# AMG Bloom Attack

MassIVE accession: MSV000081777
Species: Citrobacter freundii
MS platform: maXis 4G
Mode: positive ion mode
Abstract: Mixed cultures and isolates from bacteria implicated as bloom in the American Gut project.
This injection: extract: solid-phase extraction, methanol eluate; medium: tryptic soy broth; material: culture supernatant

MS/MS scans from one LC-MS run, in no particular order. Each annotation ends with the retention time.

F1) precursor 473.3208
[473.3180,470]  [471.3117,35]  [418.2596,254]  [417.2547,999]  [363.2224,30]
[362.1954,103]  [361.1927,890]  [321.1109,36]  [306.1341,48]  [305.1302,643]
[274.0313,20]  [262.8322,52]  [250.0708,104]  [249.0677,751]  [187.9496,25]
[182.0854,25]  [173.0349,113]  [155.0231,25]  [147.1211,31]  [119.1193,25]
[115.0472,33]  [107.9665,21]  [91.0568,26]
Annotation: C29H46O3P+; most likely C29H45O3P as [M+H]+. No structure assigned. Confidence 0.91. RT 7.6 min.
Peak formulas, by exact mass: m/z 173.0349 C7H10O3P+ | m/z 305.1302 C17H22O3P+ | m/z 361.1927 C21H30O3P+ | m/z 417.2547 C25H38O3P+ (C4H8 lost) | m/z 473.3180 precursor
Structure candidates for C29H45O3P [M+H]+, most likely first: CC(C)(C)c1ccc(OP(C)(=O)Oc2ccc(C(C)(C)C)cc2C(C)(C)C)c(C(C)(C)C)c1 0.25 | bis(2,4-ditert-butylphenyl) methyl phosphite, COP(Oc1ccc(C(C)(C)C)cc1C(C)(C)C)Oc1ccc(C(C)(C)C)cc1C(C)(C)C 0.14 | Cc1cc(C(C)(C)C)c(OP(O)Oc2ccc(C(C)(C)C)cc2C(C)(C)C)c(C(C)(C)C)c1 0.11 | not listed 0.50

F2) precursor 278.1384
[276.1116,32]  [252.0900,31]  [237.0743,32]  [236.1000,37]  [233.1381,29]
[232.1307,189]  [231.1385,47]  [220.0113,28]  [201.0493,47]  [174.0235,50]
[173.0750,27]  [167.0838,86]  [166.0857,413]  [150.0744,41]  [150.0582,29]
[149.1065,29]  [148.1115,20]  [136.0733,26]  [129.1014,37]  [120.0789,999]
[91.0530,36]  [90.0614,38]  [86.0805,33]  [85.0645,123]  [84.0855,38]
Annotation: C15H20NO4+; most likely C15H19NO4 as [M+H]+. No structure assigned. Confidence 0.95. RT 3.4 min.
Peak formulas, by exact mass: m/z 85.0645 C5H9O+ | m/z 120.0789 C8H10N+ | m/z 150.0744 C5H12NO4+ | m/z 166.0857 C9H12NO2+ | m/z 167.0838 C13H11+ | m/z 232.1307 C14H18NO2+ (CH2O2 lost)
Structure candidates for C15H19NO4 [M+H]+, most likely first: CC(C)CC(=O)C(=O)NC(Cc1ccccc1)C(=O)O (in silico) 0.07 | 2-(5-oxohexanoylamino)-3-phenylpropanoic acid, CC(=O)CCCC(=O)NC(Cc1ccccc1)C(=O)O 0.05 | not listed 0.88

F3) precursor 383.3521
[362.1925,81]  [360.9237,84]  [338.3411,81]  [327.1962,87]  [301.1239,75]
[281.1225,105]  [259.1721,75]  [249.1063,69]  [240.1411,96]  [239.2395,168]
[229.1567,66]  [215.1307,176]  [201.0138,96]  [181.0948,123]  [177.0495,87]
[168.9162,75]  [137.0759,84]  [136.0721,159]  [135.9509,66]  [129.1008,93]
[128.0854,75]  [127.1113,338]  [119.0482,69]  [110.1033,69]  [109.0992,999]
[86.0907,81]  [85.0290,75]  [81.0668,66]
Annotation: The ion is C24H47O3+. Confidence 0.97. RT 7.0 min.
Peak formulas, by exact mass: m/z 85.0290 C4H5O2+ | m/z 109.0992 C8H13+ | m/z 127.1113 C8H15O+

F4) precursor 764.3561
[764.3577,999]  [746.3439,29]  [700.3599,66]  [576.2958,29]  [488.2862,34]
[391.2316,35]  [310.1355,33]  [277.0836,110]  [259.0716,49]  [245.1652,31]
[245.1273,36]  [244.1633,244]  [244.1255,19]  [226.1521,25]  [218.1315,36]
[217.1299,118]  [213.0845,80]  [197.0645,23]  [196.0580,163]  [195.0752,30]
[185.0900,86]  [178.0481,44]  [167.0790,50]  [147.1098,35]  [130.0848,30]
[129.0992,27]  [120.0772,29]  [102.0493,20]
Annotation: C35H54N7O10S+; most likely C35H53N7O10S as [M+H]+. No structure assigned. Likely class: Polypeptides. Confidence 0.92. RT 2.1 min.
Peak formulas, by exact mass: m/z 130.0848 C6H12NO2+ | m/z 185.0900 C8H13N2O3+ | m/z 195.0752 C9H11N2O3+ | m/z 244.1633 C11H22N3O3+ | m/z 245.1273 C14H17N2O2+ | m/z 746.3439 C35H52N7O9S+ (H2O lost) | m/z 764.3577 precursor
Structure candidates for C35H53N7O10S [M+H]+, most likely first: CS(=O)CCC(NC(=O)C(N)CCC(=O)O)C(=O)N1CCCC1C(=O)NC(Cc1ccccc1)C(=O)N1CCCC1C(=O)NC(CCCCN)C(=O)O (in silico) 0.23 | not listed 0.77

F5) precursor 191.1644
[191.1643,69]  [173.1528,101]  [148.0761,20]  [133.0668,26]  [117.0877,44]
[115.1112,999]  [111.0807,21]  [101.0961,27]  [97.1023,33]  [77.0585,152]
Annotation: C10H23O3+; most likely C10H22O3 as [M+H]+. No structure assigned. Likely class: Organooxygen compounds. Confidence 0.98. RT 3.1 min.
Peak formulas, by exact mass: m/z 77.0585 C3H9O2+ | m/z 115.1112 C7H15O+ (C3H8O2 lost) | m/z 173.1528 C10H21O2+ (H2O lost) | m/z 191.1643 precursor
Structure candidates for C10H22O3 [M+H]+, most likely first: 1-(1-butoxypropan-2-yloxy)propan-2-ol, CCCCOCC(C)OCC(C)O 0.30 | not listed 0.70

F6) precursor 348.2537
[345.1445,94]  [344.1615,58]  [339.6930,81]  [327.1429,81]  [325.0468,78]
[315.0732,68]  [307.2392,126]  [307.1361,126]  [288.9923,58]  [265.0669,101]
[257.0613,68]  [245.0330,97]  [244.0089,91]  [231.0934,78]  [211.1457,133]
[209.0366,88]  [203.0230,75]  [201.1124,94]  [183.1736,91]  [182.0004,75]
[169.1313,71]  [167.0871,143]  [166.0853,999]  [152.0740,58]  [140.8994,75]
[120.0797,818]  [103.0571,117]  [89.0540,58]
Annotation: The ion is C21H34NO3+. Likely class: Carboxylic acids and derivatives. Confidence 1.00. RT 5.2 min.
Peak formulas, by exact mass: m/z 120.0797 C8H10N+ | m/z 166.0853 C9H12NO2+ | m/z 183.1736 C12H23O+

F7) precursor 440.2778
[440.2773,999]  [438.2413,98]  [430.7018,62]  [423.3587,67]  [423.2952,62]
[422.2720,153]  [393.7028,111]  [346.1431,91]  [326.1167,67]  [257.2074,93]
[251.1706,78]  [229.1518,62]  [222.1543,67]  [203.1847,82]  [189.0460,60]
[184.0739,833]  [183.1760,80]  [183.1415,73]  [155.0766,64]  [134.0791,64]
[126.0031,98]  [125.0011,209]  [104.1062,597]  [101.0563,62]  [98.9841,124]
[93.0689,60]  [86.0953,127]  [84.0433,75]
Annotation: Level 3: LPC 12:0 | C20H42NO7P | [M+H]+. Branching and the place of the chain on the backbone are not determined. RT 3.6 min.
Peak formulas, by exact mass: m/z 84.0433 C4H6NO+ | m/z 86.0953 C5H12N+ | m/z 93.0689 C7H9+ | m/z 98.9841 H4O4P+ | m/z 104.1062 C5H14NO+ | m/z 134.0791 C5H12NO3+ | m/z 184.0739 C12H10NO+ | m/z 257.2074 C15H29O3+ | m/z 440.2773 precursor

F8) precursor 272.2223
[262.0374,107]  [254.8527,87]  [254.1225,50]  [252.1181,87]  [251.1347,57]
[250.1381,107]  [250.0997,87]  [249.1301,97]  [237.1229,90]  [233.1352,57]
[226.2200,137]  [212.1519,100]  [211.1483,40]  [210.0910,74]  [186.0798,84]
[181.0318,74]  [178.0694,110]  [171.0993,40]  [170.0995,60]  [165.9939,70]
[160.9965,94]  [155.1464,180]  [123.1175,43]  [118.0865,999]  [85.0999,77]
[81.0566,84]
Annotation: C15H30NO3+; most likely C15H29NO3 as [M+H]+. No structure assigned. Likely class: Carboxylic acids and derivatives. Confidence 0.93. RT 4.2 min.
Peak formulas, by exact mass: m/z 85.0999 C6H13+ | m/z 118.0865 C5H12NO2+ | m/z 171.0993 C9H15O3+
Structure candidates for C15H29NO3 [M+H]+, most likely first: Val-C10:0, CCCCCCCCCC(=O)NC(C(=O)O)C(C)C (in silico) 0.05 | 2-(decanoylamino)pentanoic acid, CCCCCCCCCC(=O)NC(CCC)C(=O)O 0.05 | not listed 0.90

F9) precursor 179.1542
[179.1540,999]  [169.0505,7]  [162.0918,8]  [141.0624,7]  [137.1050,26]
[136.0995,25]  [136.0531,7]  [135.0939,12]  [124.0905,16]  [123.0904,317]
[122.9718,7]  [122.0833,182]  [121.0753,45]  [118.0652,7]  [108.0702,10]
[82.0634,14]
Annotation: C11H19N2+; most likely C11H18N2 as [M+H]+. No structure assigned. Likely class: Diazines. Confidence 0.98. RT 3.6 min.
Peak formulas, by exact mass: m/z 82.0634 C5H8N+ (C6H11N lost) | m/z 121.0753 C7H9N2+ (C4H10 lost) | m/z 122.0833 C7H10N2+• | m/z 123.0904 C7H11N2+ (C4H8 lost) | m/z 179.1540 precursor
Structure candidates for C11H18N2 [M+H]+, most likely first: Cc1cnc(C)c(CCC(C)C)n1 0.48 | 3,5-dimethyl-2-(3-methylbutyl)pyrazine, Cc1cnc(CCC(C)C)c(C)n1 0.12 | 5-Isopentyl-2,3-dimethylpyrazine, Cc1ncc(CCC(C)C)nc1C 0.04 | not listed 0.36

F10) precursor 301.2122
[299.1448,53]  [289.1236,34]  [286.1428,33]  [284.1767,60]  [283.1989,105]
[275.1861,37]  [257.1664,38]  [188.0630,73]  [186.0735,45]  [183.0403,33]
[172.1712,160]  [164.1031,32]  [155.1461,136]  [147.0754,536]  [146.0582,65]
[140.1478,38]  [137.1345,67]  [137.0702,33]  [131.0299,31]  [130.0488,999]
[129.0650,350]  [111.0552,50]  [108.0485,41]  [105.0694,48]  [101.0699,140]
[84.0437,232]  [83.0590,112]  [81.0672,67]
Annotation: C15H29N2O4+; most likely C15H28N2O4 as [M+H]+. No structure assigned. Confidence 0.95. RT 3.2 min.
Peak formulas, by exact mass: m/z 83.0590 C4H7N2+ | m/z 84.0437 C4H6NO+ | m/z 101.0699 C4H9N2O+ | m/z 105.0694 C8H9+ | m/z 111.0552 C5H7N2O+ | m/z 129.0650 C5H9N2O2+ | m/z 130.0488 C5H8NO3+ | m/z 146.0582 C9H8NO+ | m/z 147.0754 C5H11N2O3+ | m/z 186.0735 C8H12NO4+ | m/z 283.1989 C15H27N2O3+ (H2O lost)
Structure candidates for C15H28N2O4 [M+H]+, most likely first: Gln-C10:0, CCCCCCCCCC(=O)NC(CCC(N)=O)C(=O)O 0.30 | not listed 0.70

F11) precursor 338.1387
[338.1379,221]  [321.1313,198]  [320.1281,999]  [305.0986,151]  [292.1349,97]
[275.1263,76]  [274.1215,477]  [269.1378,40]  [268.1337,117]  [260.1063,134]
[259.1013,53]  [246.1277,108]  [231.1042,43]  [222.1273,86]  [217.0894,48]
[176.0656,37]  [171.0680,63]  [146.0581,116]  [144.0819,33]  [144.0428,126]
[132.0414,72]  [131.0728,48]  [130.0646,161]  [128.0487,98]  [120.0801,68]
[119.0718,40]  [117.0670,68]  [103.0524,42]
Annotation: The ion is C20H20NO4+. Confidence 0.98. RT 3.3 min.
Peak formulas, by exact mass: m/z 103.0524 C8H7+ | m/z 120.0801 C8H10N+ | m/z 128.0487 C9H6N+ | m/z 130.0646 C9H8N+ | m/z 144.0428 C9H6NO+ | m/z 146.0581 C9H8NO+ | m/z 222.1273 C16H16N+ | m/z 246.1277 C18H16N+ (C2H4O4 lost) | m/z 260.1063 C18H14NO+ (C2H6O3 lost) | m/z 274.1215 C19H16NO+ (CH2O2 + H2O lost) | m/z 320.1281 C20H18NO3+ (H2O lost) | m/z 338.1379 precursor

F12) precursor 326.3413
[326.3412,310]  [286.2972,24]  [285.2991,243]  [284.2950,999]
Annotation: C21H44NO+; most likely C21H43NO as [M+H]+. No structure assigned. Confidence 0.97. RT 7.8 min.
Peak formulas, by exact mass: m/z 284.2950 C18H38NO+ (C3H6 lost) | m/z 326.3412 precursor
Structure candidates for C21H43NO [M+H]+, most likely first: N-propan-2-yloctadecanamide, CCCCCCCCCCCCCCCCCC(=O)NC(C)C 0.33 | 16-methyl-N-propan-2-ylheptadecanamide, CC(C)CCCCCCCCCCCCCCC(=O)NC(C)C 0.03 | not listed 0.64
